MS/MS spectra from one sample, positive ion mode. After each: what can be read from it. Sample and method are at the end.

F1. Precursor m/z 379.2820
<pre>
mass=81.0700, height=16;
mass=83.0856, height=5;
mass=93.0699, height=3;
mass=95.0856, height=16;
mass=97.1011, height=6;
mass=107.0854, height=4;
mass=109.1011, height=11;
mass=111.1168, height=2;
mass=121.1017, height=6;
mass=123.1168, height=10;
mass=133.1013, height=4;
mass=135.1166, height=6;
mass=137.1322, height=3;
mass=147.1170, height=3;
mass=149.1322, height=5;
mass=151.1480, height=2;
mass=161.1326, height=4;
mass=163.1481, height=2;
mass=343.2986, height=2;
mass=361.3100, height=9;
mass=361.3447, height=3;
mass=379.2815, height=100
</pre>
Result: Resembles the [M+H-H2O]+ spectrum of DG 20:1 (m/z 381.2999); the precursor differs by -H2. That gives C23H39O4+. The scaffold is a hypothesis. Retention 390 s.

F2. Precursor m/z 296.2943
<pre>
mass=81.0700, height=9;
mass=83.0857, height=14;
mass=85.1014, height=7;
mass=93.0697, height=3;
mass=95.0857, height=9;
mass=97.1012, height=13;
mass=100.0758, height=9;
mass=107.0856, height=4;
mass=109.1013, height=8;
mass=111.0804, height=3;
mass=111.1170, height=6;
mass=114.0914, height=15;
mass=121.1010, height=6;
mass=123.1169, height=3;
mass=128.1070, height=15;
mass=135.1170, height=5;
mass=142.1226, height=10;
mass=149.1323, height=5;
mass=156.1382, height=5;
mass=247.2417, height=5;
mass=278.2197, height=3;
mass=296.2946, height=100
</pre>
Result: Fragment formulas: 142.1226 C8H16NO+, 128.1070 C7H14NO+, 114.0914 C6H12NO+, 100.0758 C5H10NO+, 97.1012 C7H13+, 83.0857 C6H11+. Ion C19H38NO+, likely [M+H]+ of C19H37NO; structure open. (p = 0.79). Retention 392 s.

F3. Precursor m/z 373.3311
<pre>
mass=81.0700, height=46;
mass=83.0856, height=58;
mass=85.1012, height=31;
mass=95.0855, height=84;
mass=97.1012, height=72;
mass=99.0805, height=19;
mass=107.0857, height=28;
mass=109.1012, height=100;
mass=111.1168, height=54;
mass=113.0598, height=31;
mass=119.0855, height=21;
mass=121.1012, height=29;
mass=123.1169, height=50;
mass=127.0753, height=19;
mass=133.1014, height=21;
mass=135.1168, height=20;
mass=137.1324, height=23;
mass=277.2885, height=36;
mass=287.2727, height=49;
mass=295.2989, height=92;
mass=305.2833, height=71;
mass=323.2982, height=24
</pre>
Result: Peaks explained: 295.2989 C20H39O+, 109.1012 C8H13+, 95.0855 C7H11+. Ion C22H45O4+, likely [M+H]+ of C22H44O4; structure open. Class: Fatty Acyls. (p = 1.00). Retention 394 s.

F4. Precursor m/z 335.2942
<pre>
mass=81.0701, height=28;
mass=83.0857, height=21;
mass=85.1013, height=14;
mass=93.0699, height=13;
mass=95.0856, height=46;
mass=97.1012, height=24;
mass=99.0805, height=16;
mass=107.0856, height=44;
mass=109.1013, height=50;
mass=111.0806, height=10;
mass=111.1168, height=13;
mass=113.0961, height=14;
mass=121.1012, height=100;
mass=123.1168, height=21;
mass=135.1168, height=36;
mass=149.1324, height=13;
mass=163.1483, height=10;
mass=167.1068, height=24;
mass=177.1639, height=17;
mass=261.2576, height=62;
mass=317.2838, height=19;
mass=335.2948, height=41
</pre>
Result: Fragments: 261.2576 C19H33+, 121.1012 C9H13+, 109.1013 C8H13+. Composition C22H39O2+; not identified further. (p = 1.00). Retention 396 s.

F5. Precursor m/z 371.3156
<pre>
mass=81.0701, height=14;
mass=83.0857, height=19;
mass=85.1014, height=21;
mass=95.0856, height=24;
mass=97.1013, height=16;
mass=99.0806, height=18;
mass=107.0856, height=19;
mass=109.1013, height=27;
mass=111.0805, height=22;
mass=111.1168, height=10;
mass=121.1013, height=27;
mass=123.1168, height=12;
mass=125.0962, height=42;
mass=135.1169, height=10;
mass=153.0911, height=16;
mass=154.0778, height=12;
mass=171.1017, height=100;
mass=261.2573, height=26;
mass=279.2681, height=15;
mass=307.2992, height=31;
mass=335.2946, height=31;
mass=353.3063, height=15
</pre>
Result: Ion C22H43O4+, likely [M+H]+ of C22H42O4; structure open. (p = 0.90). Retention 398 s.

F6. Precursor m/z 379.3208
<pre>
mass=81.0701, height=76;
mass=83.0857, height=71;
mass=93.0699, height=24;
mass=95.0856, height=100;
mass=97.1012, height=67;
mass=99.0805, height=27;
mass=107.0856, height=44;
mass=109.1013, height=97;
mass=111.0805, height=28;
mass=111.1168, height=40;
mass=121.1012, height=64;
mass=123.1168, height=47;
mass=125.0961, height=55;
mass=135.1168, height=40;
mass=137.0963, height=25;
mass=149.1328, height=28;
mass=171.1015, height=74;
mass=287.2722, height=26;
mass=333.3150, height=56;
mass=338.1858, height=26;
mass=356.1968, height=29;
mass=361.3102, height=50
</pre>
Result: Composition C24H43O3+; not identified further. (p = 0.94). Retention 406 s.

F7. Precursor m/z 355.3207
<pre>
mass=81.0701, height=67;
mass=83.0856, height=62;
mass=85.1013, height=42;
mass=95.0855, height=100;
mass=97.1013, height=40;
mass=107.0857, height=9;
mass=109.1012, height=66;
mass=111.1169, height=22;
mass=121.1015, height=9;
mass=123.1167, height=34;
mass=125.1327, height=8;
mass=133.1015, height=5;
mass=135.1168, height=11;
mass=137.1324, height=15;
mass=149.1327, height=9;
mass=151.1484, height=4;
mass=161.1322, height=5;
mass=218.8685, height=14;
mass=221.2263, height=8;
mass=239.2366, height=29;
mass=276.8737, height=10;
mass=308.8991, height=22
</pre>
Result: Ion C22H43O3+, likely [M+H]+ of C22H42O3; structure open. (p = 0.80). Retention 406 s.

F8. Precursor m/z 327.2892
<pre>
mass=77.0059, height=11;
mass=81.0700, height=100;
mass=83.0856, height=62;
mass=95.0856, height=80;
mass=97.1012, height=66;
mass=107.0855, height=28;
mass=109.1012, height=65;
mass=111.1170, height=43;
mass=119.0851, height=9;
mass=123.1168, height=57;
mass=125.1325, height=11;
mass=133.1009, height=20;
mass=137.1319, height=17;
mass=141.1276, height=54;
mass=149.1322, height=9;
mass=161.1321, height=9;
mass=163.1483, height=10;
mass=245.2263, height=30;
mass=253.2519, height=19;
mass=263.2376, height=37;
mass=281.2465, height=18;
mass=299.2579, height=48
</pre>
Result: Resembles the [M+H]+ spectrum of FA 18:2 ethyl ester (m/z 309.2788); the precursor differs by +H2O. That gives C20H39O3+. The link is tentative. Retention 410 s.

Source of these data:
Species: Homo sapiens
Instrument: Q Exactive
Sample: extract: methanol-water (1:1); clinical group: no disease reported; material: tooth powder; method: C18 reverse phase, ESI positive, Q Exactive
Title: phase2 1000 teeth
